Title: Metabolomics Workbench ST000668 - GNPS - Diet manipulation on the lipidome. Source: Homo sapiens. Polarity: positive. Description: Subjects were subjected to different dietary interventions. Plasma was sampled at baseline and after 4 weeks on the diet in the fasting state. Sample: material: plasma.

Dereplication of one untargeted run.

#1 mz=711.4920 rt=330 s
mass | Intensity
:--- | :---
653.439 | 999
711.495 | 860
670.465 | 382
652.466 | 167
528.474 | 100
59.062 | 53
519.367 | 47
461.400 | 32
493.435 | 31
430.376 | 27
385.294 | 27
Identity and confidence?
Unassigned.

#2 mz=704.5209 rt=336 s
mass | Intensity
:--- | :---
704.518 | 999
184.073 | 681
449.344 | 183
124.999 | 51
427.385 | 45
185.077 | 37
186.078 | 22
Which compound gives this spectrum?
Level 3: PC 30:1 | C38H74NO8P | [M+H]+.
Fragment ions: 124.999 = C2H6O4P+ | 184.073 = C5H15NO4P+ | 704.518 = C38H75NO8P+ (precursor)

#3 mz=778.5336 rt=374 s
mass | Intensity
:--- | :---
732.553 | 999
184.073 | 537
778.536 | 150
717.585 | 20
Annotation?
phosphatidylcholine; PC 36:6; C44H76NO8P; [M+H]+. Only the total of carbons and double bonds is known.
Fragment ions: 184.073 = C5H15NO4P+ | 778.536 = C44H77NO8P+ (precursor)

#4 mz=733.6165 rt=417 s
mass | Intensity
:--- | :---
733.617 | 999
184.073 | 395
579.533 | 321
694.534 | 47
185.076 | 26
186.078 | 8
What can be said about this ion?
sphingomyelin; SM 36:0;O2; C41H85N2O6P; [M+H]+.
Fragment ions: 184.073 = C5H15NO4P+ | 733.617 = C41H86N2O6P+ (precursor)

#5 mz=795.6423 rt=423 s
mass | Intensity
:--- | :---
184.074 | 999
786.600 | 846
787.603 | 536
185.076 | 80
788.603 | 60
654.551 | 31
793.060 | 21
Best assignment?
No annotation.
